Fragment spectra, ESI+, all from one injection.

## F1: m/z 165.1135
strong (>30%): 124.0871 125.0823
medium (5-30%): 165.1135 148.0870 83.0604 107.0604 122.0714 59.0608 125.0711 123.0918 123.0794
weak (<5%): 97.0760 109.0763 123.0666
Composition C8H13N4+; not identified further. Estimated probability 1.00. Retention time: 424 s.
Peak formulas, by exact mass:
  m/z 165.1135 C8H13N4+ precursor
  m/z 148.0870 C8H10N3+ (loss of NH3)
  m/z 125.0823 C5H9N4+ (loss of C3H4)
  m/z 124.0871 C6H10N3+ (loss of C2H3N)
  m/z 123.0918 C7H11N2+ (loss of CH2N2)
  m/z 122.0714 C6H8N3+ (loss of C2H5N)
  m/z 109.0763 C6H9N2+ (loss of C2H4N2)
  m/z 107.0604 C6H7N2+ (loss of C2H6N2)
  m/z 97.0760 C5H9N2+ (loss of C3H4N2)
  m/z 83.0604 C4H7N2+ (loss of C4H6N2)
  m/z 59.0608 C2H7N2+ (loss of C6H6N2)

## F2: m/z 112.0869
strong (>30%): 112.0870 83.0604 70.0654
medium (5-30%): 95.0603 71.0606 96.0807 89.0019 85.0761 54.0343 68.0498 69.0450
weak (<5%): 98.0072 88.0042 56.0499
Composition C5H10N3+; not identified further. Estimated probability 1.00. Retention time: 424 s.
Peak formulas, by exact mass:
  m/z 112.0870 C5H10N3+ precursor
  m/z 95.0603 C5H7N2+ (loss of NH3)
  m/z 85.0761 C4H9N2+ (loss of HCN)
  m/z 83.0604 C4H7N2+ (loss of CH3N)
  m/z 71.0606 C3H7N2+ (loss of C2H3N)
  m/z 70.0654 C4H8N+ (loss of CH2N2)
  m/z 69.0450 C3H5N2+ (loss of C2H5N)
  m/z 68.0498 C4H6N+ (loss of CH4N2)
  m/z 56.0499 C3H6N+ (loss of C2H4N2)
  m/z 54.0343 C3H4N+ (loss of C2H6N2)

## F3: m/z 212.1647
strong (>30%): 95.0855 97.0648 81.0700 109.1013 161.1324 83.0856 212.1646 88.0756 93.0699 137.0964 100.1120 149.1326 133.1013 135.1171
Composition C12H22NO2+; not identified further. Estimated probability 1.00. Retention time: 428 s.
Peak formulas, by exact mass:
  m/z 212.1646 C12H22NO2+ precursor
  m/z 149.1326 C11H17+ (loss of CH5NO2)
  m/z 137.0964 C9H13O+ (loss of C3H9NO)
  m/z 135.1171 C10H15+ (loss of C2H7NO2)
  m/z 133.1013 C10H13+ (loss of C2H9NO2)
  m/z 109.1013 C8H13+ (loss of C4H9NO2)
  m/z 97.0648 C6H9O+ (loss of C6H13NO)
  m/z 95.0855 C7H11+ (loss of C5H11NO2)
  m/z 93.0699 C7H9+ (loss of C5H13NO2)
  m/z 83.0856 C6H11+ (loss of C6H11NO2)
  m/z 81.0700 C6H9+ (loss of C6H13NO2)

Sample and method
Organism or sample type: Homo sapiens
Mass spectrometer: Q Exactive
Study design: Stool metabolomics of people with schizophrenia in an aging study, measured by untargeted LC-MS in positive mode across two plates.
Material: stool
Method: positive mode, Q Exactive
Clinical group: schizophrenia
Data set: Schizophrenia and aging study
Accession: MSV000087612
